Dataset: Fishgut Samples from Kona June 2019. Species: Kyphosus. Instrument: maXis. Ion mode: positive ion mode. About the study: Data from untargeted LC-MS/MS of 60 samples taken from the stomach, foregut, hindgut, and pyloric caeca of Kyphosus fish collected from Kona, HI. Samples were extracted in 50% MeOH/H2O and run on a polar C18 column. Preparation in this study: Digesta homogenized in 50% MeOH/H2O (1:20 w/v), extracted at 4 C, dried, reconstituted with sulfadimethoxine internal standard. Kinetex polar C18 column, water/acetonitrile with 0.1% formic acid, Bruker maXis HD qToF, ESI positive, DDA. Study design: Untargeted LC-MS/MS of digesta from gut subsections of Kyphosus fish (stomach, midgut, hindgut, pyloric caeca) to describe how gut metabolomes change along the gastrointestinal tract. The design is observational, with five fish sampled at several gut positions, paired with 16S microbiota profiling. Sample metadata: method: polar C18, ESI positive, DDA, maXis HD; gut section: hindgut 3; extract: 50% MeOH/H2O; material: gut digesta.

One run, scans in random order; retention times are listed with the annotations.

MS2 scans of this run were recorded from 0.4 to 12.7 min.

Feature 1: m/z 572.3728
86.0981 5; 95.0862 5 = C7H11+; 104.1073 16 = C5H14NO+; 125.0007 7 = C2H6O4P+; 155.0106 19 = C3H8O5P+; 173.0216 5 = C3H10O6P+; 184.0731 70 = C5H15NO4P+; 198.9712 5; 313.2741 100 = C19H37O3+; 314.2781 24; 389.3084 12 = C28H39N+•; 515.2364 5; 515.3121 6 = C27H48O7P+ (C3H7N lost); 572.3721 15 = C30H55NO7P+ precursor
-> Lipid: LPC 22:4 (C30H54NO7P, [M+H]+). Elutes at 7.0 min.

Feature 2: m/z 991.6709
104.1072 15 = C5H14NO+; 184.0737 19 = C5H15NO4P+; 478.3305 6; 496.3407 100 = C24H51NO7P+; 497.3445 27; 498.3478 5; 518.3230 11; 991.6753 15 = C48H101N2O14P2+ precursor
-> The ion is C48H101N2O14P2+. Class: Glycerophospholipids. Elutes at 6.7 min.

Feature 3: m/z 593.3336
180.1026 41 = C10H14NO2+; 301.1550 100 = C17H21N2O3+; 302.1581 23
-> The ion is C33H45N4O6+. Class: Tetrapyrroles and derivatives. Elutes at 7.2 min.

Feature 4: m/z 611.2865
421.2378 2; 451.2125 1; 465.2278 5; 466.2350 3 = C26H32N3O5+; 493.2587 1; 494.2671 4; 495.2723 1; 523.2359 1; 537.2516 4; 538.2572 23 = C32H34N4O4+•; 539.2614 8; 540.2635 1; 551.2670 4 = C33H35N4O4+ (C2H4O2 lost); 552.2690 2; 565.2806 6 = C34H37N4O4+ (CH2O2 lost); 566.2832 3; 567.2969 26 = C34H39N4O4+ (CO2 lost); 568.2997 10; 569.3024 2; 611.2864 100 = C35H39N4O6+ precursor
-> Ion C35H39N4O6+, likely [M+H]+ of C35H38N4O6; structure open. Class: Tetrapyrroles and derivatives. Elutes at 7.0 min.

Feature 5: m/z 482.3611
86.0967 16 = C5H12N+; 104.1073 100 = C5H14NO+; 105.1109 6; 125.0001 30 = C2H6O4P+; 166.0631 5 = C5H13NO3P+; 181.0266 5; 184.0737 90 = C5H15NO4P+; 185.0763 6; 240.1004 5; 311.2589 7; 480.3450 12; 482.3608 38 = C24H53NO6P+ precursor
-> LPC O-16:0, C24H52NO6P, [M+H]+ (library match). (ether lysophosphatidylcholine). Elutes at 6.9 min.

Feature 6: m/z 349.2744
109.0651 8 = C7H9O+; 123.0807 17 = C8H11O+; 179.1434 100 = C12H19O+; 180.1458 12; 293.2115 10 = C18H29O3+ (C4H8 lost); 349.2742 25 = C22H37O3+ precursor
-> The ion is C22H37O3+. Elutes at 7.5 min.

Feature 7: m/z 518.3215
104.1073 25 = C5H14NO+; 146.9826 18 = C2H5NaO4P+; 184.0735 7; 313.2744 17 = C19H37O3+; 314.2780 4; 459.2488 100 = C21H41NaO7P+ (C3H9N lost); 460.2523 27; 461.2567 4; 518.3217 13 = C24H50NNaO7P+ precursor
-> C24H50NO7P, [M+Na]+: LPC 16:0 or an isomer (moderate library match). Class: lysophosphatidylcholine. Elutes at 6.6 min.

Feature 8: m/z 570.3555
104.1071 24 = C5H14NO+; 124.9991 5 = C2H6O4P+; 184.0735 100 = C5H15NO4P+; 185.0780 8; 385.2748 5 = C25H37O3+; 570.3539 14 = C30H53NO7P+ precursor
-> LPC 22:5, C30H52NO7P, [M+H]+; lysophosphatidylcholine by its class-specific fragments. Elutes at 6.7 min.

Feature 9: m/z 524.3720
86.0966 5 = C5H12N+; 104.1072 23 = C5H14NO+; 125.0003 6 = C2H6O4P+; 184.0736 100 = C5H15NO4P+; 185.0762 6; 341.3058 22 = C21H41O3+; 342.3105 4; 506.3600 5 = C26H53NO6P+ (H2O lost); 524.3710 17 = C26H55NO7P+ precursor
-> Level 3: LPC 18:0 | C26H54NO7P | [M+H]+. Elutes at 7.3 min.

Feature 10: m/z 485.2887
98.9838 5; 155.0111 11 = C3H8O5P+; 173.0203 5 = C3H10O6P+; 313.2742 100 = C19H37O3+; 314.2784 22
-> LPG 16:0, C22H45O9P, [M+H]+ (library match). Class: lysophosphatidylglycerol. Elutes at 7.5 min.

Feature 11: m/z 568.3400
104.1072 22 = C5H14NO+; 125.0003 5 = C2H6O4P+; 184.0737 100 = C5H15NO4P+; 185.0766 6; 550.3289 4 = C30H49NO6P+ (H2O lost); 568.3387 16 = C30H51NO7P+ precursor
-> Fragments are those of a lysophosphatidylcholine. Mass fits LPC 22:6, C30H50NO7P, as [M+H]+. Elutes at 6.5 min.

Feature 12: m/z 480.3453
86.0966 15 = C5H12N+; 104.1073 96 = C5H14NO+; 105.1098 7; 124.9996 32 = C2H6O4P+; 166.0632 5 = C5H13NO3P+; 184.0737 100 = C5H15NO4P+; 185.0764 6; 195.0035 5; 480.3452 43 = C24H51NO6P+ precursor
-> Ion C24H51NO6P+, likely [M+H]+ of C24H50NO6P; structure open. Class: Glycerophospholipids. Elutes at 6.6 min.

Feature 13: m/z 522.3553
86.0961 4 = C5H12N+; 104.1070 26 = C5H14NO+; 124.9995 6 = C2H6O4P+; 184.0737 100 = C5H15NO4P+; 185.0766 6; 339.2907 6 = C21H39O3+; 504.3465 4 = C26H51NO6P+ (H2O lost); 522.3557 17 = C26H53NO7P+ precursor
-> lysophosphatidylcholine; LPC 18:1; C26H52NO7P; [M+H]+. Elutes at 6.8 min.

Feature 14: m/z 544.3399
86.0970 4 = C5H12N+; 104.1071 23 = C5H14NO+; 124.9997 5 = C2H6O4P+; 184.0737 100 = C5H15NO4P+; 185.0766 6; 526.3290 4 = C28H49NO6P+ (H2O lost); 544.3391 15 = C28H51NO7P+ precursor
-> Lipid: LPC 20:4 (C28H50NO7P, [M+H]+). Elutes at 6.5 min.

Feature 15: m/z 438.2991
98.9837 7 = H4O4P+; 155.0107 12 = C3H8O5P+; 266.2845 100 = C18H36N+; 267.2884 18; 284.2943 23 = C18H38NO+; 285.3008 6; 364.2649 5; 420.2849 5; 438.2967 9 = C21H45NO6P+ precursor
-> Ion C21H45NO6P+, likely [M+H]+ of C21H44NO6P; structure open. Class: Glycerophospholipids. Elutes at 6.8 min.

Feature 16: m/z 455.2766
95.0859 5 = C7H11+; 98.9845 48 = H4O4P+; 155.0112 100 = C3H8O5P+; 173.0205 18 = C3H10O6P+; 229.0475 5 = C6H14O7P+; 280.2997 5; 313.2799 5
-> Ion C21H44O8P+, likely [M+H]+ of C21H43O8P; structure open. Class: Glycerophospholipids. Elutes at 7.2 min.

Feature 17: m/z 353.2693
81.0694 11 = C6H9+; 93.0697 10 = C7H9+; 95.0859 16 = C7H11+; 99.0796 8; 105.0696 7 = C8H9+; 107.0857 9 = C8H11+; 109.0651 22 = C7H9O+; 109.1015 8 = C8H13+; 119.0864 7 = C9H11+; 121.0644 11 = C8H9O+; 121.1015 10 = C9H13+; 123.1167 6 = C9H15+; 131.0855 6 = C10H11+; 133.1015 10 = C10H13+; 135.0801 6 = C9H11O+; 135.1171 10 = C10H15+; 139.1118 10 = C9H15O+; 141.0903 6 = C8H13O2+; 147.1169 10 = C11H15+; 149.1318 6 = C11H17+; 161.1317 7 = C12H17+; 163.1123 9 = C11H15O+; 165.1277 100 = C11H17O+; 166.1312 15; 177.1286 8 = C12H17O+; 179.1426 6 = C12H19O+; 191.1429 6 = C13H19O+; 209.1895 20 = C14H25O+; 279.1970 12; 279.2678 8 = C19H35O+ (C2H2O3 lost); 289.2525 45 = C20H33O+ (CH2O2 + H2O lost); 290.2552 10; 307.2611 7; 317.2457 22; 335.2597 38 = C21H35O3+ (H2O lost); 336.2615 9
-> The ion is C21H37O4+. Elutes at 7.3 min.
